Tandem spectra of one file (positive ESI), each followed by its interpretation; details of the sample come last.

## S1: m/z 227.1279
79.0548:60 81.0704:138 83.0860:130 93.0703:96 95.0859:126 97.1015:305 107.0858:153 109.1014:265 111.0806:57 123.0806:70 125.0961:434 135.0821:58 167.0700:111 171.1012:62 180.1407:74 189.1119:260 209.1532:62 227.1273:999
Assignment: The ion is C12H19O4+. Possibly formed in the source. Estimated probability 0.99. tR 236 s.
Annotated peaks: 227.1273: precursor; 189.1119: C9H17O4+ (C3H2 lost); 171.1012: C9H15O3+ (C3H4O lost); 167.0700: C9H11O3+ (C3H8O lost); 125.0961: C8H13O+ (C4H6O3 lost); 123.0806: C8H11O+ (C4H8O3 lost); 111.0806: C7H11O+ (C5H8O3 lost); 109.1014: C8H13+ (C4H6O4 lost); 107.0858: C8H11+ (C4H8O4 lost); 97.1015: C7H13+ (C5H6O4 lost); 95.0859: C7H11+ (C5H8O4 lost); 93.0703: C7H9+ (C5H10O4 lost); 83.0860: C6H11+ (C6H8O4 lost); 81.0704: C6H9+ (C6H10O4 lost); 79.0548: C6H7+ (C6H12O4 lost)

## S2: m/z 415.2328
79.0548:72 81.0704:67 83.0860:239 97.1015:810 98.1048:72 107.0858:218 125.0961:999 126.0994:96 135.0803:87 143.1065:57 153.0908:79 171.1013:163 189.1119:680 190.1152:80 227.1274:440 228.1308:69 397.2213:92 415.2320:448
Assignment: The ion is C21H35O8+. Estimated probability 0.94. tR 243 s.
Annotated peaks: 415.2320: precursor; 397.2213: C21H33O7+ (H2O lost); 227.1274: C12H19O4+ (C9H16O4 lost); 189.1119: C9H17O4+; 171.1013: C9H15O3+; 153.0908: C9H13O2+; 143.1065: C8H15O2+; 135.0803: C9H11O+; 125.0961: C8H13O+; 107.0858: C8H11+; 97.1015: C7H13+; 83.0860: C6H11+; 81.0704: C6H9+; 79.0548: C6H7+

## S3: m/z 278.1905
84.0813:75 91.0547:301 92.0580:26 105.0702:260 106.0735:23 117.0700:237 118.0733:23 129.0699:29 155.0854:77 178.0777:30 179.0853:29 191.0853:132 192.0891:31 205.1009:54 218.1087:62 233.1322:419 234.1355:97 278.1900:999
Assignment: Level 2: Amitriptyline | C20H23N | [M+H]+ | CN(C)CCC=C1c2ccccc2CCc2ccccc21. Compound class: Dibenzocycloheptenes. tR 234 s.
Annotated peaks: 278.1900: precursor; 233.1322: C18H17+ (C2H7N lost); 218.1087: C17H14+•; 205.1009: C16H13+ (C4H11N lost); 191.0853: C15H11+ (C5H13N lost); 179.0853: C14H11+ (C6H13N lost); 155.0854: C12H11+ (C8H13N lost); 129.0699: C10H9+ (C10H15N lost); 117.0700: C9H9+ (C11H15N lost); 105.0702: C8H9+ (C12H15N lost); 91.0547: C7H7+ benzyl/tropylium; 84.0813: C5H10N+ (C15H14 lost)

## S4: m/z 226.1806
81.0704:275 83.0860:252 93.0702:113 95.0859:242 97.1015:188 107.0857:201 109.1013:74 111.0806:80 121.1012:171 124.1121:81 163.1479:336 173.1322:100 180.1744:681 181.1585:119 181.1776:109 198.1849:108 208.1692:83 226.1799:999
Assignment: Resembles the [M+H-H2O]+ spectrum of Brassylic acid (O=C(O)CCCCCCCCCCCC(=O)O, m/z 227.1642); the precursor differs by +HN -O. Ion formula C13H24NO2+. Suggests O replaced by NH (such as acid to amide). Treat the relationship as a lead only. tR 223 s.
Annotated peaks: 226.1799: precursor; 208.1692: C13H22NO+ (H2O lost); 181.1585: C12H21O+ (CH3NO lost); 180.1744: C12H22N+ (CH2O2 lost); 173.1322: C13H17+ (2 H2O + NH3 lost); 163.1479: C12H19+ (CH5NO2 lost); 124.1121: C8H14N+ (C5H10O2 lost); 121.1012: C9H13+ (C4H11NO2 lost); 111.0806: C7H11O+ (C6H13NO lost); 109.1013: C8H13+ (C5H11NO2 lost); 107.0857: C8H11+ (C5H13NO2 lost); 97.1015: C7H13+ (C6H11NO2 lost); 95.0859: C7H11+ (C6H13NO2 lost); 93.0702: C7H9+ (C6H15NO2 lost); 83.0860: C6H11+ (C7H13NO2 lost); 81.0704: C6H9+ (C7H15NO2 lost)

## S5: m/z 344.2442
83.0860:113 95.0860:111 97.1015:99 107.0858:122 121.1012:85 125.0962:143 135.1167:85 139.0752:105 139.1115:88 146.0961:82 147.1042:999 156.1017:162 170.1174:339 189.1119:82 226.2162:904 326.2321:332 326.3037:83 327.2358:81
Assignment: The ion is C18H34NO5+. Estimated probability 0.92. tR 254 s.
Annotated peaks: 326.2321: C18H32NO4+ (H2O lost); 226.2162: C14H28NO+ (C4H6O4 lost); 189.1119: C9H17O4+ (C9H17NO lost); 170.1174: C9H16NO2+ (C9H18O3 lost); 156.1017: C8H14NO2+ (C10H20O3 lost); 147.1042: C10H13N+•; 146.0961: C10H12N+ (C8H22O5 lost); 139.1115: C9H15O+; 139.0752: C8H11O2+; 135.1167: C10H15+; 125.0962: C8H13O+; 121.1012: C9H13+; 107.0858: C8H11+; 97.1015: C7H13+; 95.0860: C7H11+; 83.0860: C6H11+

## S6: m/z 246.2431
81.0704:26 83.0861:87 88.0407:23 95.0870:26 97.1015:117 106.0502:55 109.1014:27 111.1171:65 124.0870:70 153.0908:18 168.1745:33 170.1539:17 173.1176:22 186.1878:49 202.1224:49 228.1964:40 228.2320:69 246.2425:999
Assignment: The ion is C14H32NO2+. Estimated probability 0.93. tR 221 s.
Annotated peaks: 246.2425: precursor; 228.2320: C14H30NO+ (H2O lost); 168.1745: C11H22N+ (C3H10O2 lost); 111.1171: C8H15+ (C6H17NO2 lost); 109.1014: C8H13+ (C6H19NO2 lost); 97.1015: C7H13+ (C7H19NO2 lost); 83.0861: C6H11+ (C8H21NO2 lost); 81.0704: C6H9+ (C8H23NO2 lost)

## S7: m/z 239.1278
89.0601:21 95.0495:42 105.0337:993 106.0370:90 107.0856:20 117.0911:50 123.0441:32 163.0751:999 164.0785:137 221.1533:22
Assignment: Likely formula C13H18O4 ([M+H]+, ion C13H19O4+). Likely class: Benzene and substituted derivatives. Estimated probability 0.96. tR 230 s.
Annotated peaks: 163.0751: C10H11O2+ (C3H8O2 lost); 117.0911: C6H13O2+ (C7H6O2 lost); 105.0337: C7H5O+ (C6H14O3 lost); 95.0495: C6H7O+ (C7H12O3 lost)

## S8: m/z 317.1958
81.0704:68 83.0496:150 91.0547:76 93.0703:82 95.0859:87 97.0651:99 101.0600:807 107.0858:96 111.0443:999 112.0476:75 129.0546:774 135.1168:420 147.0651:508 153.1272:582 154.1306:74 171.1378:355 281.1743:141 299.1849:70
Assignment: Likely formula C16H28O6 ([M+H]+, ion C16H29O6+). Estimated probability 0.97. tR 255 s.
Annotated peaks: 299.1849: C16H27O5+ (H2O lost); 281.1743: C16H25O4+ (2 H2O lost); 171.1378: C10H19O2+ (C6H10O4 lost); 153.1272: C10H17O+ (C6H12O5 lost); 147.0651: C6H11O4+ (C10H18O2 lost); 135.1168: C10H15+ (C6H14O6 lost); 129.0546: C6H9O3+ (C10H20O3 lost); 111.0443: C6H7O2+; 107.0858: C8H11+; 101.0600: C5H9O2+; 97.0651: C6H9O+; 95.0859: C7H11+; 93.0703: C7H9+; 91.0547: C7H7+; 83.0496: C5H7O+; 81.0704: C6H9+

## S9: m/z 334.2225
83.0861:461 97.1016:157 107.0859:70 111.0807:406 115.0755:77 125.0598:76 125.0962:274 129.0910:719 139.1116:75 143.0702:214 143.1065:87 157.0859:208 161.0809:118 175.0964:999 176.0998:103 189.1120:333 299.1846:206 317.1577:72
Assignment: Likely formula C16H28O6 ([M+NH4]+, ion C16H32NO6+). Estimated probability 0.96. tR 251 s.
Annotated peaks: 299.1846: C16H27O5+ (H2O + NH3 lost); 189.1120: C9H17O4+ (C7H15NO2 lost); 175.0964: C8H15O4+ (C8H17NO2 lost); 161.0809: C7H13O4+ (C9H19NO2 lost); 157.0859: C8H13O3+ (C8H19NO3 lost); 143.1065: C8H15O2+ (C8H17NO4 lost); 143.0702: C7H11O3+ (C9H21NO3 lost); 139.1116: C9H15O+ (C7H17NO5 lost); 129.0910: C7H13O2+; 125.0962: C8H13O+; 125.0598: C7H9O2+; 115.0755: C6H11O2+; 111.0807: C7H11O+; 107.0859: C8H11+; 97.1016: C7H13+; 83.0861: C6H11+

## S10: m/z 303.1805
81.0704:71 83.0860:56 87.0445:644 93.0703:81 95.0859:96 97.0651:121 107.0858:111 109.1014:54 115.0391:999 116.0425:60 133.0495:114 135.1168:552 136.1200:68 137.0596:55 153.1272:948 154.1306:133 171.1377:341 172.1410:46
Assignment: Likely formula C15H26O6 ([M+H]+, ion C15H27O6+). Estimated probability 0.80. tR 247 s.
Annotated peaks: 171.1377: C10H19O2+ (C5H8O4 lost); 153.1272: C10H17O+ (C5H10O5 lost); 137.0596: C8H9O2+ (C7H18O4 lost); 135.1168: C10H15+ (C5H12O6 lost); 133.0495: C5H9O4+ (C10H18O2 lost); 115.0391: C5H7O3+ (C10H20O3 lost); 109.1014: C8H13+ (C7H14O6 lost); 107.0858: C8H11+ (C7H16O6 lost); 97.0651: C6H9O+; 95.0859: C7H11+; 93.0703: C7H9+; 87.0445: C4H7O2+; 83.0860: C6H11+; 81.0704: C6H9+

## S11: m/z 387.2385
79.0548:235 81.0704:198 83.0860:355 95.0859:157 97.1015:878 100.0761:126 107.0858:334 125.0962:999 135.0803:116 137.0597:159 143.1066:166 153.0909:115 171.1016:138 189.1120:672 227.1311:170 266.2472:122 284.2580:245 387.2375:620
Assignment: The ion is C20H35O7+. Estimated probability 0.97. tR 234 s.
Annotated peaks: 387.2375: precursor; 189.1120: C9H17O4+ (C11H18O3 lost); 171.1016: C9H15O3+; 153.0909: C9H13O2+; 143.1066: C8H15O2+; 137.0597: C8H9O2+; 135.0803: C9H11O+; 125.0962: C8H13O+; 107.0858: C8H11+; 97.1015: C7H13+; 95.0859: C7H11+; 83.0860: C6H11+; 81.0704: C6H9+; 79.0548: C6H7+

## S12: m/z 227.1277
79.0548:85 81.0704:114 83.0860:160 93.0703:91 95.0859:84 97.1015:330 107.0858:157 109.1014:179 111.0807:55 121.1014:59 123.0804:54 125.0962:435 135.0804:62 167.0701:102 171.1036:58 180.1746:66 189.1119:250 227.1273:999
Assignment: The ion is C12H19O4+. Possibly formed in the source. Estimated probability 1.00. tR 230 s.
Annotated peaks: 227.1273: precursor; 189.1119: C9H17O4+ (C3H2 lost); 167.0701: C9H11O3+ (C3H8O lost); 135.0804: C9H11O+ (C3H8O3 lost); 125.0962: C8H13O+ (C4H6O3 lost); 123.0804: C8H11O+ (C4H8O3 lost); 121.1014: C9H13+ (C3H6O4 lost); 111.0807: C7H11O+ (C5H8O3 lost); 109.1014: C8H13+ (C4H6O4 lost); 107.0858: C8H11+ (C4H8O4 lost); 97.1015: C7H13+ (C5H6O4 lost); 95.0859: C7H11+ (C5H8O4 lost); 93.0703: C7H9+ (C5H10O4 lost); 83.0860: C6H11+ (C6H8O4 lost); 81.0704: C6H9+ (C6H10O4 lost); 79.0548: C6H7+ (C6H12O4 lost)

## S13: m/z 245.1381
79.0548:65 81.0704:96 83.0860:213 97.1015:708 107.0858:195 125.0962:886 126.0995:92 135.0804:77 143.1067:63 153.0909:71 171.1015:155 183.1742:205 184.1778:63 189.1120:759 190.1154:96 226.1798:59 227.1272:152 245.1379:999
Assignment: Level 3: related to the [M+H]+ ion of Diethyl 2-methyl-3-oxosuccinate, CCOC(=O)C(=O)C(C)C(=O)OCC, with +C3H6 (+42.0470 Da). That gives C12H20O5 ([M+H]+). Treat the relationship as a lead only. tR 242 s.
Annotated peaks: 245.1379: precursor; 189.1120: C9H17O4+ (C3H4O lost); 171.1015: C9H15O3+ (C3H6O2 lost); 153.0909: C9H13O2+ (C3H8O3 lost); 135.0804: C9H11O+ (C3H10O4 lost); 125.0962: C8H13O+ (C4H8O4 lost); 107.0858: C8H11+ (C4H10O5 lost); 97.1015: C7H13+ (C5H8O5 lost); 83.0860: C6H11+ (C6H10O5 lost); 81.0704: C6H9+ (C6H12O5 lost); 79.0548: C6H7+ (C6H14O5 lost)

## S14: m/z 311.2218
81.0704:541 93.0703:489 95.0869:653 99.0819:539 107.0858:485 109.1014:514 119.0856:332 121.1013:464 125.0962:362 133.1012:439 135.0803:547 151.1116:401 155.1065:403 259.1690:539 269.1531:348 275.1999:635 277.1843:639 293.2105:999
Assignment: The ion is C18H31O4+. Estimated probability 1.00. tR 254 s.
Annotated peaks: 293.2105: C18H29O3+ (H2O lost); 275.1999: C18H27O2+ (2 H2O lost); 259.1690: C17H23O2+ (CH8O2 lost); 155.1065: C9H15O2+ (C9H16O2 lost); 151.1116: C10H15O+ (C8H16O3 lost); 135.0803: C9H11O+ (C9H20O3 lost); 125.0962: C8H13O+ (C10H18O3 lost); 121.1013: C9H13+ (C9H18O4 lost); 119.0856: C9H11+ (C9H20O4 lost); 109.1014: C8H13+; 107.0858: C8H11+; 93.0703: C7H9+; 81.0704: C6H9+

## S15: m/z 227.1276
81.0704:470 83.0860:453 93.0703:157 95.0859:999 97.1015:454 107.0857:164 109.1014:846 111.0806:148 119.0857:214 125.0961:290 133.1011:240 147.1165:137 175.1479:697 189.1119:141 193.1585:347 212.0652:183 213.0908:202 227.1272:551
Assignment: The ion is C12H19O4+. Possibly formed in the source. Estimated probability 0.99. tR 247 s.
Annotated peaks: 227.1272: precursor; 189.1119: C9H17O4+ (C3H2 lost); 147.1165: C11H15+ (CH4O4 lost); 125.0961: C8H13O+ (C4H6O3 lost); 119.0857: C9H11+ (C3H8O4 lost); 111.0806: C7H11O+ (C5H8O3 lost); 109.1014: C8H13+ (C4H6O4 lost); 107.0857: C8H11+ (C4H8O4 lost); 97.1015: C7H13+ (C5H6O4 lost); 95.0859: C7H11+ (C5H8O4 lost); 93.0703: C7H9+ (C5H10O4 lost); 83.0860: C6H11+ (C6H8O4 lost); 81.0704: C6H9+ (C6H10O4 lost)

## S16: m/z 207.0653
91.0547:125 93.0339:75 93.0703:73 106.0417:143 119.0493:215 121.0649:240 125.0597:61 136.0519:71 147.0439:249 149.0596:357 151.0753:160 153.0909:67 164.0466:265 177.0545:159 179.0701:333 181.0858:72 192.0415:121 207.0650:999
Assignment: The ion is C11H11O4+. Estimated probability 1.00. tR 221 s.
Annotated peaks: 207.0650: precursor; 192.0415: C10H8O4+•; 179.0701: C10H11O3+ (CO lost); 177.0545: C10H9O3+ (CH2O lost); 164.0466: C9H8O3+•; 151.0753: C9H11O2+ (C2O2 lost); 149.0596: C9H9O2+ (C2H2O2 lost); 147.0439: C9H7O2+ (C2H4O2 lost); 136.0519: C8H8O2+•; 125.0597: C7H9O2+ (C4H2O2 lost); 121.0649: C8H9O+ (C3H2O3 lost); 119.0493: C8H7O+ (C3H4O3 lost); 106.0417: C7H6O+•; 93.0703: C7H9+ (C4H2O4 lost); 93.0339: C6H5O+ (C5H6O3 lost); 91.0547: C7H7+ (C4H4O4 lost)

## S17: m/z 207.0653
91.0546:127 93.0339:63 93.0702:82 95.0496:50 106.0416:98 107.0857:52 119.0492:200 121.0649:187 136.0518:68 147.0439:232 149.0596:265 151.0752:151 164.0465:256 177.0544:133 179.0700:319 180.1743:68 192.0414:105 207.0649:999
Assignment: The ion is C11H11O4+. Estimated probability 1.00. tR 227 s.
Annotated peaks: 207.0649: precursor; 192.0414: C10H8O4+•; 179.0700: C10H11O3+ (CO lost); 177.0544: C10H9O3+ (CH2O lost); 164.0465: C9H8O3+•; 151.0752: C9H11O2+ (C2O2 lost); 149.0596: C9H9O2+ (C2H2O2 lost); 147.0439: C9H7O2+ (C2H4O2 lost); 136.0518: C8H8O2+•; 121.0649: C8H9O+ (C3H2O3 lost); 119.0492: C8H7O+ (C3H4O3 lost); 107.0857: C8H11+ (C3O4 lost); 106.0416: C7H6O+•; 95.0496: C6H7O+ (C5H4O3 lost); 93.0702: C7H9+ (C4H2O4 lost); 93.0339: C6H5O+ (C5H6O3 lost); 91.0546: C7H7+ (C4H4O4 lost)

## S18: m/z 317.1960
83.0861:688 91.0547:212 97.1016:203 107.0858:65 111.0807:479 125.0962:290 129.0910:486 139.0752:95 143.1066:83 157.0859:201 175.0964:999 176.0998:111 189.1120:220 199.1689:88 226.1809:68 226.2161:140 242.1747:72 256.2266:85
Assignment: Likely formula C16H28O6 ([M+H]+, ion C16H29O6+). Estimated probability 0.93. tR 249 s.
Annotated peaks: 199.1689: C12H23O2+ (C4H6O4 lost); 189.1120: C9H17O4+ (C7H12O2 lost); 175.0964: C8H15O4+ (C8H14O2 lost); 157.0859: C8H13O3+ (C8H16O3 lost); 143.1066: C8H15O2+ (C8H14O4 lost); 139.0752: C8H11O2+ (C8H18O4 lost); 129.0910: C7H13O2+ (C9H16O4 lost); 125.0962: C8H13O+ (C8H16O5 lost); 111.0807: C7H11O+; 107.0858: C8H11+; 97.1016: C7H13+; 91.0547: C7H7+; 83.0861: C6H11+
Ranked candidates for C16H28O6 [M+H]+: O=C(O)CCCCCCCOC(=O)CCCCCCC(=O)O (in silico): 14%; CCC(CCCC(=O)O)COC(=O)CCCCCCC(=O)O (in silico): 4%; none of these: 82%

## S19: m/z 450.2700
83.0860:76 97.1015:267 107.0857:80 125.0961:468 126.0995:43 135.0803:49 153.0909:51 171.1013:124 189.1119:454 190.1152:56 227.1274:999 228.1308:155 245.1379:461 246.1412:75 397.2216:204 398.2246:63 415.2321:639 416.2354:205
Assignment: Best ion formula, uncertain: C21H40NO9+. tR 245 s.
Annotated peaks: 415.2321: C21H35O8+ (H2O + NH3 lost); 397.2216: C21H33O7+ (2 H2O + NH3 lost); 245.1379: C12H21O5+; 227.1274: C12H19O4+; 189.1119: C9H17O4+; 171.1013: C9H15O3+; 153.0909: C9H13O2+; 135.0803: C9H11O+; 125.0961: C8H13O+; 107.0857: C8H11+; 97.1015: C7H13+; 83.0860: C6H11+

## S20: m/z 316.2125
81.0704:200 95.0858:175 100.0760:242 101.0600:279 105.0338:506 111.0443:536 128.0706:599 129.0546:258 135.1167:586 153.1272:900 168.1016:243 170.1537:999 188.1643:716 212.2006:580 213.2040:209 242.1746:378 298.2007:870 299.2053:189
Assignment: Likely formula C16H29NO5 ([M+H]+, ion C16H30NO5+). Estimated probability 0.75. tR 225 s.
Annotated peaks: 298.2007: C16H28NO4+ (H2O lost); 242.1746: C13H24NO3+ (C3H6O2 lost); 212.2006: C13H26NO+ (C3H4O4 lost); 188.1643: C10H22NO2+ (C6H8O3 lost); 170.1537: C10H20NO+ (C6H10O4 lost); 168.1016: C9H14NO2+ (C7H16O3 lost); 153.1272: C10H17O+ (C6H13NO4 lost); 135.1167: C10H15+ (C6H15NO5 lost); 129.0546: C6H9O3+ (C10H21NO2 lost); 128.0706: C6H10NO2+ (C10H20O3 lost); 111.0443: C6H7O2+; 105.0338: C7H5O+; 101.0600: C5H9O2+; 100.0760: C5H10NO+; 95.0858: C7H11+; 81.0704: C6H9+

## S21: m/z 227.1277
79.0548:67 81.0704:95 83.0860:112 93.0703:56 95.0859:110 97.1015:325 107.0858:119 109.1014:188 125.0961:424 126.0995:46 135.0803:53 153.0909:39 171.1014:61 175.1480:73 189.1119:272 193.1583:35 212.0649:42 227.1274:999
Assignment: The ion is C12H19O4+. Possibly formed in the source. Estimated probability 0.99. tR 241 s.
Annotated peaks: 227.1274: precursor; 189.1119: C9H17O4+ (C3H2 lost); 171.1014: C9H15O3+ (C3H4O lost); 153.0909: C9H13O2+ (C3H6O2 lost); 135.0803: C9H11O+ (C3H8O3 lost); 125.0961: C8H13O+ (C4H6O3 lost); 109.1014: C8H13+ (C4H6O4 lost); 107.0858: C8H11+ (C4H8O4 lost); 97.1015: C7H13+ (C5H6O4 lost); 95.0859: C7H11+ (C5H8O4 lost); 93.0703: C7H9+ (C5H10O4 lost); 83.0860: C6H11+ (C6H8O4 lost); 81.0704: C6H9+ (C6H10O4 lost); 79.0548: C6H7+ (C6H12O4 lost)

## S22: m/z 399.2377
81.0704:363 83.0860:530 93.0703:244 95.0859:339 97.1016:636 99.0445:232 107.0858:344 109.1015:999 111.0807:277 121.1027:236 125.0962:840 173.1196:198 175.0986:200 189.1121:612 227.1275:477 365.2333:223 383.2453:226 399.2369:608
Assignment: The ion is C21H35O7+. Estimated probability 0.94. tR 252 s.
Annotated peaks: 399.2369: precursor; 227.1275: C12H19O4+ (C9H16O3 lost); 189.1121: C9H17O4+; 125.0962: C8H13O+; 111.0807: C7H11O+; 109.1015: C8H13+; 107.0858: C8H11+; 99.0445: C5H7O2+; 97.1016: C7H13+; 95.0859: C7H11+; 93.0703: C7H9+; 83.0860: C6H11+; 81.0704: C6H9+

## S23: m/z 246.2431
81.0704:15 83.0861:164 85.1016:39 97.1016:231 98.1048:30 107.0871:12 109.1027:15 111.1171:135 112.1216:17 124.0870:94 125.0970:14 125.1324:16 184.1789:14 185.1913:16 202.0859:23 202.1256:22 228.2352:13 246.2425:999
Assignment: The ion is C14H32NO2+. Estimated probability 0.91. tR 232 s.
Annotated peaks: 246.2425: precursor; 125.1324: C9H17+ (C5H15NO2 lost); 125.0970: C8H13O+ (C6H19NO lost); 111.1171: C8H15+ (C6H17NO2 lost); 97.1016: C7H13+ (C7H19NO2 lost); 85.1016: C6H13+ (C8H19NO2 lost); 83.0861: C6H11+ (C8H21NO2 lost); 81.0704: C6H9+ (C8H23NO2 lost)

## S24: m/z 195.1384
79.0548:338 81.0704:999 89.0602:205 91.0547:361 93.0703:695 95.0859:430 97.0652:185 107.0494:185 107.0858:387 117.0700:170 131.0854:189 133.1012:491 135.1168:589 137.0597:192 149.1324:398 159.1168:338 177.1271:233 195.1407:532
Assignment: No annotation. tR 232 s.

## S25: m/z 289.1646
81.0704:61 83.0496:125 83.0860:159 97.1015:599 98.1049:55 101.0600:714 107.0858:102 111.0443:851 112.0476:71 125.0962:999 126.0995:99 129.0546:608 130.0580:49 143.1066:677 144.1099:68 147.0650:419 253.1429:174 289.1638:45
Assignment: The ion is C14H25O6+. Estimated probability 0.99. tR 219 s.
Annotated peaks: 289.1638: precursor; 253.1429: C14H21O4+ (2 H2O lost); 147.0650: C6H11O4+ (C8H14O2 lost); 143.1066: C8H15O2+ (C6H10O4 lost); 129.0546: C6H9O3+ (C8H16O3 lost); 125.0962: C8H13O+ (C6H12O5 lost); 111.0443: C6H7O2+ (C8H18O4 lost); 107.0858: C8H11+ (C6H14O6 lost); 101.0600: C5H9O2+ (C9H16O4 lost); 97.1015: C7H13+ (C7H12O6 lost); 83.0860: C6H11+; 83.0496: C5H7O+; 81.0704: C6H9+

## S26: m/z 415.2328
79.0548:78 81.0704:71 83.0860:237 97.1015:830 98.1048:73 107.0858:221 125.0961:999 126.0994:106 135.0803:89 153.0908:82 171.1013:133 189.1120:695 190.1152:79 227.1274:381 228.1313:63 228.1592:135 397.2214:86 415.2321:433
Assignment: The ion is C21H35O8+. Estimated probability 0.94. tR 237 s.
Annotated peaks: 415.2321: precursor; 397.2214: C21H33O7+ (H2O lost); 227.1274: C12H19O4+ (C9H16O4 lost); 189.1120: C9H17O4+; 171.1013: C9H15O3+; 153.0908: C9H13O2+; 135.0803: C9H11O+; 125.0961: C8H13O+; 107.0858: C8H11+; 97.1015: C7H13+; 83.0860: C6H11+; 81.0704: C6H9+; 79.0548: C6H7+

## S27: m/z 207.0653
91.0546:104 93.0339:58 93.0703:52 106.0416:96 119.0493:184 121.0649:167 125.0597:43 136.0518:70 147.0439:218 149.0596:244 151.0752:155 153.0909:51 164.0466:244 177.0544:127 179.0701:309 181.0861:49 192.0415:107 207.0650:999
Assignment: The ion is C11H11O4+. Estimated probability 1.00. tR 233 s.
Annotated peaks: 207.0650: precursor; 192.0415: C10H8O4+•; 179.0701: C10H11O3+ (CO lost); 177.0544: C10H9O3+ (CH2O lost); 164.0466: C9H8O3+•; 151.0752: C9H11O2+ (C2O2 lost); 149.0596: C9H9O2+ (C2H2O2 lost); 147.0439: C9H7O2+ (C2H4O2 lost); 136.0518: C8H8O2+•; 125.0597: C7H9O2+ (C4H2O2 lost); 121.0649: C8H9O+ (C3H2O3 lost); 119.0493: C8H7O+ (C3H4O3 lost); 106.0416: C7H6O+•; 93.0703: C7H9+ (C4H2O4 lost); 93.0339: C6H5O+ (C5H6O3 lost); 91.0546: C7H7+ (C4H4O4 lost)
Ranked candidates: 4-(hydroxymethyl)-5,7-dimethoxy-3H-2-benzofuran-1-one, COc1cc(OC)c2c(c1CO)COC2=O as [M+H-H2O]+: 7%; 5,7-dimethoxy-1-benzofuran-2-carbaldehyde, COc1cc(OC)c2oc(C=O)cc2c1 as [M+H]+: 4%; none of these: 89%

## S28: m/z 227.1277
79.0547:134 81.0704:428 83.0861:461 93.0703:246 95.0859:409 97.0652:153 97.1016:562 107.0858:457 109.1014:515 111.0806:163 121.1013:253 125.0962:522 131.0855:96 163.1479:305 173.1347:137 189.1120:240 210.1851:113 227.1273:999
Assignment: The ion is C12H19O4+. Possibly formed in the source. Estimated probability 0.99. tR 257 s.
Annotated peaks: 227.1273: precursor; 189.1120: C9H17O4+ (C3H2 lost); 131.0855: C10H11+ (C2H8O4 lost); 125.0962: C8H13O+ (C4H6O3 lost); 121.1013: C9H13+ (C3H6O4 lost); 111.0806: C7H11O+ (C5H8O3 lost); 109.1014: C8H13+ (C4H6O4 lost); 107.0858: C8H11+ (C4H8O4 lost); 97.1016: C7H13+ (C5H6O4 lost); 97.0652: C6H9O+ (C6H10O3 lost); 95.0859: C7H11+ (C5H8O4 lost); 93.0703: C7H9+ (C5H10O4 lost); 83.0861: C6H11+ (C6H8O4 lost); 81.0704: C6H9+ (C6H10O4 lost); 79.0547: C6H7+ (C6H12O4 lost)

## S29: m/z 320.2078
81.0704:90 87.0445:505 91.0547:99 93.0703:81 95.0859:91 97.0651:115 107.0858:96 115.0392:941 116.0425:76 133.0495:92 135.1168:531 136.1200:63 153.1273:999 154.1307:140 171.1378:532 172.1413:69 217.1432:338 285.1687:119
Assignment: Likely formula C15H26O6 ([M+NH4]+, ion C15H30NO6+). Estimated probability 0.98. tR 246 s.
Annotated peaks: 285.1687: C15H25O5+ (H2O + NH3 lost); 217.1432: C11H21O4+ (C4H9NO2 lost); 171.1378: C10H19O2+ (C5H11NO4 lost); 153.1273: C10H17O+ (C5H13NO5 lost); 135.1168: C10H15+ (C5H15NO6 lost); 133.0495: C5H9O4+ (C10H21NO2 lost); 115.0392: C5H7O3+; 107.0858: C8H11+; 97.0651: C6H9O+; 95.0859: C7H11+; 93.0703: C7H9+; 91.0547: C7H7+; 87.0445: C4H7O2+; 81.0704: C6H9+

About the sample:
Source given for the study: environmental samples
MS platform: Q Exactive
Study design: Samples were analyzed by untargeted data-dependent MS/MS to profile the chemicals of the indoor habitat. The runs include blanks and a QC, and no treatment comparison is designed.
Extract: 50% ethanol swab
Material: surface swab
Setting: roommates apartment
Dataset: MS Human Habitat Group 4
Keywords: Room, floor, furniture, environment
